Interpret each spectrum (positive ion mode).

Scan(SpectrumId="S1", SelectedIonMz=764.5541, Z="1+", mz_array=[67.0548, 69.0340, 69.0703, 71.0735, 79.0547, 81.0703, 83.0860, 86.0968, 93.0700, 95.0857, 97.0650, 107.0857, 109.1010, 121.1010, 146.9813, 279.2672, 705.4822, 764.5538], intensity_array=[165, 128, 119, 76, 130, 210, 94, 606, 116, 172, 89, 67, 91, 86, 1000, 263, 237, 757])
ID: Ion formula C42H80NNaO7P+; adduct and structure open. Likely class: Glycerophospholipids. Confidence 0.93. tR 698 s.
Annotated peaks: 764.5538 C42H80NNaO7P+ (precursor) | 705.4822 C39H71NaO7P+ loss of C3H9N | 279.2672 C17H36NaO+ | 146.9813 C2H5NaO4P+ | 121.1010 C9H13+ | 109.1010 C8H13+ | 107.0857 C8H11+ | 97.0650 C6H9O+ | 95.0857 C7H11+ | 93.0700 C7H9+ | 86.0968 C5H12N+ | 83.0860 C6H11+ | 81.0703 C6H9+ | 79.0547 C6H7+ | 69.0703 C5H9+ | 69.0340 C4H5O+ | 67.0548 C5H7+

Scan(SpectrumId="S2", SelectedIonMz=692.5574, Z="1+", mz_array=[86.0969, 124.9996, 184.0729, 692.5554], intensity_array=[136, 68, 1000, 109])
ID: [M+H]+ of PC O-30:0, C38H78NO7P (rule-based lipid annotation). tR 706 s.
Annotated peaks: 692.5554 C38H79NO7P+ (precursor) | 184.0729 C5H15NO4P+ | 124.9996 C2H6O4P+ | 86.0969 C5H12N+

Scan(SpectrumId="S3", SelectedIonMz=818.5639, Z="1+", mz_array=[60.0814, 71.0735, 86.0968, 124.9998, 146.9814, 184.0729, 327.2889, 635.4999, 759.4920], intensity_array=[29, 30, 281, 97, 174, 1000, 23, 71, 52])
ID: Ion formula C45H82NNaO8P+; adduct and structure open. Confidence 0.97. tR 688 s.
Annotated peaks: 759.4920 C42H73NaO8P+ loss of C3H9N | 146.9814 C2H5NaO4P+ | 86.0968 C5H12N+

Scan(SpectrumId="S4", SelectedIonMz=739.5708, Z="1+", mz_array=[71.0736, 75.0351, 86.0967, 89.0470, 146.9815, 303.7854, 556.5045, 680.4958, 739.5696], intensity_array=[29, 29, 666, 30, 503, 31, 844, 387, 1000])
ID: Likely formula C40H81N2O6P ([M+Na]+, ion C40H81N2NaO6P+). Confidence 0.98. tR 703 s.
Annotated peaks: 739.5696 C40H81N2NaO6P+ (precursor) | 556.5045 C35H67NNaO2+ | 146.9815 C2H5NaO4P+ | 86.0967 C5H12N+

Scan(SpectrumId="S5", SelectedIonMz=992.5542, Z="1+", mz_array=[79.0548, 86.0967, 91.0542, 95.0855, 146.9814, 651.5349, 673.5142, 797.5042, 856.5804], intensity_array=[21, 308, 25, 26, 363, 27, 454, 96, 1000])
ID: Not annotated. tR 721 s.

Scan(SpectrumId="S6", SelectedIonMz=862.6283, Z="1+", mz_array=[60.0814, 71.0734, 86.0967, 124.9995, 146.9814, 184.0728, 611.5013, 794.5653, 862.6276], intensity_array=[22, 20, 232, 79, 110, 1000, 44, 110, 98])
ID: Likely formula C50H88NO8P ([M+H]+, ion C50H89NO8P+). Confidence 0.91. tR 721 s.
Annotated peaks: 862.6276 C50H89NO8P+ (precursor) | 184.0728 C5H15NO4P+ | 124.9995 C2H6O4P+ | 86.0967 C5H12N+

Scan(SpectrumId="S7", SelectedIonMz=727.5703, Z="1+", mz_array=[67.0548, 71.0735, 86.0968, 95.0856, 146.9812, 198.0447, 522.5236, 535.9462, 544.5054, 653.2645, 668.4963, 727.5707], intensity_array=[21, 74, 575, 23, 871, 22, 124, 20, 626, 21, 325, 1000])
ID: Likely formula C39H81N2O6P ([M+Na]+, ion C39H81N2NaO6P+). Confidence 0.91. tR 677 s.
Annotated peaks: 727.5707 C39H81N2NaO6P+ (precursor) | 544.5054 C34H67NNaO2+ | 522.5236 C34H68NO2+ | 146.9812 C2H5NaO4P+ | 86.0968 C5H12N+

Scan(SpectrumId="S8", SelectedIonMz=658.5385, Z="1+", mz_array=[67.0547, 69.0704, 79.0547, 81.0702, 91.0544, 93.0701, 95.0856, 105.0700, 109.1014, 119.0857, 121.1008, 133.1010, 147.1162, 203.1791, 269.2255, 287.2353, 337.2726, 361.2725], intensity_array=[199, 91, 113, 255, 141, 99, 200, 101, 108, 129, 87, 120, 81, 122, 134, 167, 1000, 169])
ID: Likely formula C41H68O5 ([M+NH4]+, ion C41H72NO5+). Likely class: Glycerolipids. Confidence 1.00. tR 703 s.
Annotated peaks: 361.2725 C23H37O3+ | 337.2726 C21H37O3+ | 269.2255 C20H29+ | 203.1791 C15H23+ | 147.1162 C11H15+ | 133.1010 C10H13+ | 121.1008 C9H13+ | 119.0857 C9H11+ | 109.1014 C8H13+ | 105.0700 C8H9+ | 95.0856 C7H11+ | 93.0701 C7H9+ | 91.0544 C7H7+ | 81.0702 C6H9+ | 79.0547 C6H7+ | 69.0704 C5H9+ | 67.0547 C5H7+

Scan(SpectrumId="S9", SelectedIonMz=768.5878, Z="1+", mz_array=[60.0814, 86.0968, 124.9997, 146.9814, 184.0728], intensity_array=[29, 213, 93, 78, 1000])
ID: Ion formula C44H83NO7P+; adduct and structure open. Likely class: Glycerophospholipids. Confidence 0.96. tR 690 s.
Annotated peaks: 184.0728 C5H15NO4P+ | 124.9997 C2H6O4P+ | 86.0968 C5H12N+

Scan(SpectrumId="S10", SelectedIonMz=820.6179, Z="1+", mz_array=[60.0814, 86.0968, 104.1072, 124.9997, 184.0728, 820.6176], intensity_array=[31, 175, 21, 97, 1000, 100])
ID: Level 3: PC O-40:6 | C48H86NO7P | [M+H]+. tR 692 s.
Annotated peaks: 820.6176 C48H87NO7P+ (precursor) | 184.0728 C5H15NO4P+ | 124.9997 C2H6O4P+ | 86.0968 C5H12N+

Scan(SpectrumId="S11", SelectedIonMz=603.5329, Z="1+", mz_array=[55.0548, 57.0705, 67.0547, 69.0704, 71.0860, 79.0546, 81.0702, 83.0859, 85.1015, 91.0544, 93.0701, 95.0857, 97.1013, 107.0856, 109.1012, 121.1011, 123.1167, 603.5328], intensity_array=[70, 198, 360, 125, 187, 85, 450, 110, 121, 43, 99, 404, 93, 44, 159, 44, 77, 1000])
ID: Ion formula C39H71O4+; adduct and structure open. Likely class: Glycerolipids. Confidence 1.00. tR 695 s.
Annotated peaks: 603.5328 C39H71O4+ (precursor) | 123.1167 C9H15+ | 121.1011 C9H13+ | 109.1012 C8H13+ | 107.0856 C8H11+ | 97.1013 C7H13+ | 95.0857 C7H11+ | 93.0701 C7H9+ | 91.0544 C7H7+ | 85.1015 C6H13+ | 83.0859 C6H11+ | 81.0702 C6H9+ | 79.0546 C6H7+ | 71.0860 C5H11+ | 69.0704 C5H9+ | 67.0547 C5H7+ | 57.0705 C4H9+ | 55.0548 C4H7+

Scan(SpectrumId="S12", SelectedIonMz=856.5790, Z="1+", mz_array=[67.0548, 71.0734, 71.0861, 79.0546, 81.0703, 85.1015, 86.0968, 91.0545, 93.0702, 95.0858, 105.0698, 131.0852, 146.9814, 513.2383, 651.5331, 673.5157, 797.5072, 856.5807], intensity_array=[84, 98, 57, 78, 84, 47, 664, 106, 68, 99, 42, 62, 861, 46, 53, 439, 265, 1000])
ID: Likely formula C48H84NO8P ([M+Na]+, ion C48H84NNaO8P+). Likely class: Glycerophospholipids. Confidence 0.92. tR 715 s.
Annotated peaks: 856.5807 C48H84NNaO8P+ (precursor) | 797.5072 C45H75NaO8P+ loss of C3H9N | 513.2383 C27H39NaO6P+ | 146.9814 C2H5NaO4P+ | 131.0852 C10H11+ | 105.0698 C8H9+ | 95.0858 C7H11+ | 93.0702 C7H9+ | 91.0545 C7H7+ | 86.0968 C5H12N+ | 85.1015 C6H13+ | 81.0703 C6H9+ | 79.0546 C6H7+ | 71.0861 C5H11+ | 67.0548 C5H7+

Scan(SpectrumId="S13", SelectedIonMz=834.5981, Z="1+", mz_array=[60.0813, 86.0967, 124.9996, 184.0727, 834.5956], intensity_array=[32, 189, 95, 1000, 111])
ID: Lipid: PC 40:6 (C48H84NO8P, [M+H]+). Sum composition; the individual chains are not resolved. tR 698 s.
Annotated peaks: 834.5956 C48H85NO8P+ (precursor) | 184.0727 C5H15NO4P+ | 124.9996 C2H6O4P+ | 86.0967 C5H12N+

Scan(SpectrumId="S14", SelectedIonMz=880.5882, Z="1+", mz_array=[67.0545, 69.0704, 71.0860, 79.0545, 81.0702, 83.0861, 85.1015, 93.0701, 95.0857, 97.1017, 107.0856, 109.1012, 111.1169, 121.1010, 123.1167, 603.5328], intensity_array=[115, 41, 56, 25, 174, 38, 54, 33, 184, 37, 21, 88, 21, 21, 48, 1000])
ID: Lipid: PI 36:2 (C45H83O13P, [M+NH4]+). tR 700 s.
Annotated peaks: 603.5328 C39H71O4+ | 123.1167 C9H15+ | 109.1012 C8H13+ | 95.0857 C7H11+ | 85.1015 C6H13+ | 81.0702 C6H9+ | 71.0860 C5H11+ | 69.0704 C5H9+ | 67.0545 C5H7+

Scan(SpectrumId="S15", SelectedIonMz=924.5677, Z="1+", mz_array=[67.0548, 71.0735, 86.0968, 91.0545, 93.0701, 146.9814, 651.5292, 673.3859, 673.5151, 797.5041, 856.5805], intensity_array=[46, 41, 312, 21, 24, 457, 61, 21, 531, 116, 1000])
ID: Unknown. tR 705 s.

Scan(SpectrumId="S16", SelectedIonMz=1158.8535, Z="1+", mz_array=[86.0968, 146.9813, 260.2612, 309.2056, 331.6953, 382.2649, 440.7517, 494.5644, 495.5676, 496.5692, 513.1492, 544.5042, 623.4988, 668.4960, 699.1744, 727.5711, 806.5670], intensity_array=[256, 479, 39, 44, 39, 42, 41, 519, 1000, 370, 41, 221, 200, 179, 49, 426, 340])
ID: Not annotated. tR 683 s.

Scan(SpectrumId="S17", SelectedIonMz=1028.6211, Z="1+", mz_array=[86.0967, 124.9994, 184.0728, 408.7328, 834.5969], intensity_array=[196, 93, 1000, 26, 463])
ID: Not annotated. tR 714 s.

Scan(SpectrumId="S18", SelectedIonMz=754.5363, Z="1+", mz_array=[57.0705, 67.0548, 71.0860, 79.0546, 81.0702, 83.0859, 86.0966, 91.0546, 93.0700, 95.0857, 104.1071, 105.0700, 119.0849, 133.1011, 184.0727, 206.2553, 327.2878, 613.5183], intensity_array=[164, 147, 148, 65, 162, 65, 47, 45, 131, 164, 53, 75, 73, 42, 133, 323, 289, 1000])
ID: Ion formula C42H77NO8P+; adduct and structure open. Likely class: Glycerophospholipids. Confidence 1.00. tR 716 s.
Annotated peaks: 613.5183 C40H69O4+ | 184.0727 C5H15NO4P+ | 133.1011 C10H13+ | 119.0849 C9H11+ | 105.0700 C8H9+ | 104.1071 C5H14NO+ | 95.0857 C7H11+ | 93.0700 C7H9+ | 91.0546 C7H7+ | 86.0966 C5H12N+ | 83.0859 C6H11+ | 81.0702 C6H9+ | 79.0546 C6H7+ | 71.0860 C5H11+ | 67.0548 C5H7+ | 57.0705 C4H9+

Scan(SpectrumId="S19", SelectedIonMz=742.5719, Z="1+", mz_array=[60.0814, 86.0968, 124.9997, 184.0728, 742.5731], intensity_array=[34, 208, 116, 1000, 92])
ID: [M+H]+ of PC O-34:3, C42H80NO7P (rule-based lipid annotation). tR 705 s.
Annotated peaks: 742.5731 C42H81NO7P+ (precursor) | 184.0728 C5H15NO4P+ | 124.9997 C2H6O4P+ | 86.0968 C5H12N+

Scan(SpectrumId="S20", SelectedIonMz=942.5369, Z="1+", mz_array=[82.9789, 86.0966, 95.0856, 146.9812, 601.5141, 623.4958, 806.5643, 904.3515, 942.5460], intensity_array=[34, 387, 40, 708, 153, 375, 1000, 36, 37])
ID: No annotation. tR 678 s.

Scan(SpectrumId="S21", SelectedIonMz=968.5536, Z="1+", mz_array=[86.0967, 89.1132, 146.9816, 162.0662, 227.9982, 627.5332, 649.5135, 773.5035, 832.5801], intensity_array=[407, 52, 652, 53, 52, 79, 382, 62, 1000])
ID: Unknown. tR 717 s.

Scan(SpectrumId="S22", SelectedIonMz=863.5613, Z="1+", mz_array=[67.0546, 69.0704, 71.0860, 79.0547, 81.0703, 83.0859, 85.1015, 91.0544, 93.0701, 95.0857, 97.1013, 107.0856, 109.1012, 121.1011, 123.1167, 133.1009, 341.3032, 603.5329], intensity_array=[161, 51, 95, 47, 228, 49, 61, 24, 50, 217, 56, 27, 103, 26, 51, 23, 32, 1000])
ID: Likely formula C45H83O13P ([M+H]+, ion C45H84O13P+). Likely class: Glycerophospholipids. Confidence 0.95. tR 698 s.
Annotated peaks: 603.5329 C39H71O4+ | 123.1167 C9H15+ | 109.1012 C8H13+ | 97.1013 C7H13+ | 95.0857 C7H11+ | 93.0701 C7H9+ | 85.1015 C6H13+ | 83.0859 C6H11+ | 81.0703 C6H9+ | 79.0547 C6H7+ | 71.0860 C5H11+ | 69.0704 C5H9+ | 67.0546 C5H7+

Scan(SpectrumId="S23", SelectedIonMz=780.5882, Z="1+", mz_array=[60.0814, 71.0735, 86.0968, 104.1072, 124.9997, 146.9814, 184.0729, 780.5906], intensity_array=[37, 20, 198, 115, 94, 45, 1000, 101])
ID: Likely formula C45H82NO7P ([M+H]+, ion C45H83NO7P+). Likely class: Glycerophospholipids. Confidence 0.95. tR 708 s.
Annotated peaks: 780.5906 C45H83NO7P+ (precursor) | 184.0729 C5H15NO4P+ | 124.9997 C2H6O4P+ | 104.1072 C5H14NO+ | 86.0968 C5H12N+

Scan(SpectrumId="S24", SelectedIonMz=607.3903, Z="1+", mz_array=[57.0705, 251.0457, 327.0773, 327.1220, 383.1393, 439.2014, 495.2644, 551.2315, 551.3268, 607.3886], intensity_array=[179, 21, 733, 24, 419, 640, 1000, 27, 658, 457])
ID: Likely formula C38H55O4P ([M+H]+, ion C38H56O4P+). Likely class: Organic phosphoric acids and derivatives. Confidence 0.97. tR 683 s.
Annotated peaks: 607.3886 C38H56O4P+ (precursor) | 551.3268 C34H48O4P+ loss of C4H8 | 495.2644 C30H40O4P+ | 383.1393 C22H24O4P+ | 327.0773 C18H16O4P+ | 57.0705 C4H9+
Ranked candidates for C38H55O4P [M+H]+: CC(C)(C)c1ccc(OP(=O)(Oc2ccc(C(C)(C)C)cc2C(C)(C)C)Oc2ccc(C(C)(C)C)cc2C(C)(C)C)cc1 (in silico) 0.15 | (2-tert-butylphenyl) bis(2,4-ditert-butylphenyl) phosphate, CC(C)(C)c1ccc(OP(=O)(Oc2ccccc2C(C)(C)C)Oc2ccc(C(C)(C)C)cc2C(C)(C)C)c(C(C)(C)C)c1 0.14 | not listed 0.71

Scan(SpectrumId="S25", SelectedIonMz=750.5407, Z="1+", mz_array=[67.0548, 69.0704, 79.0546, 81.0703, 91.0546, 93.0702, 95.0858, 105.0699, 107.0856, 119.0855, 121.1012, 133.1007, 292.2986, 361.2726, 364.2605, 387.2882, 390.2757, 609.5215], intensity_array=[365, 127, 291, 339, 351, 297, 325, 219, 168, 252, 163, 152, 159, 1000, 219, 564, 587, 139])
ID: Lipid PE O-38:6 (C43H76NO7P, [M+H]+); chains and positions are not fixed. Confidence 0.96. tR 713 s.
Annotated peaks: 390.2757 C20H41NO4P+ | 387.2882 C25H39O3+ | 364.2605 C18H39NO4P+ | 361.2726 C23H37O3+ | 133.1007 C10H13+ | 121.1012 C9H13+ | 119.0855 C9H11+ | 107.0856 C8H11+ | 105.0699 C8H9+ | 95.0858 C7H11+ | 93.0702 C7H9+ | 91.0546 C7H7+ | 81.0703 C6H9+ | 79.0546 C6H7+ | 69.0704 C5H9+ | 67.0548 C5H7+

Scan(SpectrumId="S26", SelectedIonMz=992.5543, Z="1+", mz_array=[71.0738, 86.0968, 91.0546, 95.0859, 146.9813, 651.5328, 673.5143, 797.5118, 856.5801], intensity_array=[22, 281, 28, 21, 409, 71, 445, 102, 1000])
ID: No confident match or formula. tR 708 s.

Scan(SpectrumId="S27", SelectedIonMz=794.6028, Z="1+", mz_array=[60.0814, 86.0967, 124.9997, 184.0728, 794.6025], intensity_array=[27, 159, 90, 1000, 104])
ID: ether phosphatidylcholine; PC O-38:5; C46H84NO7P; [M+H]+. Sum composition; the individual chains are not resolved. tR 692 s.
Annotated peaks: 794.6025 C46H85NO7P+ (precursor) | 184.0728 C5H15NO4P+ | 124.9997 C2H6O4P+ | 86.0967 C5H12N+

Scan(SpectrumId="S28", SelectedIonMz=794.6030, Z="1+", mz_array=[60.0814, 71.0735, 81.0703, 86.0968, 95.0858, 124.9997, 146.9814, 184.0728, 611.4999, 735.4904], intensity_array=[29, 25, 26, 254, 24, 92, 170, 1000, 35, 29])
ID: Likely formula C46H84NO7P ([M+H]+, ion C46H85NO7P+). Likely class: Glycerophospholipids. Confidence 0.94. tR 718 s.
Annotated peaks: 184.0728 C5H15NO4P+ | 124.9997 C2H6O4P+ | 86.0968 C5H12N+

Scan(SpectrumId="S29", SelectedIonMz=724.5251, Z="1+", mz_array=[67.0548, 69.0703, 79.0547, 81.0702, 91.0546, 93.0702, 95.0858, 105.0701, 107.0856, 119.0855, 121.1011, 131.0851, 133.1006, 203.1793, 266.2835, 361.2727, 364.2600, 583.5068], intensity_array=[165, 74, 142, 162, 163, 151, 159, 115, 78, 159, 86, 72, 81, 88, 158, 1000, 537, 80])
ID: Lipid PE O-36:5 (C41H74NO7P, [M+H]+); chains and positions are not fixed. Confidence 0.98. tR 716 s.
Annotated peaks: 583.5068 C39H67O3+ | 364.2600 C18H39NO4P+ | 361.2727 C23H37O3+ | 266.2835 C18H36N+ | 203.1793 C15H23+ | 133.1006 C10H13+ | 131.0851 C10H11+ | 121.1011 C9H13+ | 119.0855 C9H11+ | 107.0856 C8H11+ | 105.0701 C8H9+ | 95.0858 C7H11+ | 93.0702 C7H9+ | 91.0546 C7H7+ | 81.0702 C6H9+ | 79.0547 C6H7+ | 69.0703 C5H9+ | 67.0548 C5H7+

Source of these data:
Organism: Homo sapiens
Mass spectrometer: Q-Exactive HF
Run details: treatment: after mindfulness training; time: after training
Data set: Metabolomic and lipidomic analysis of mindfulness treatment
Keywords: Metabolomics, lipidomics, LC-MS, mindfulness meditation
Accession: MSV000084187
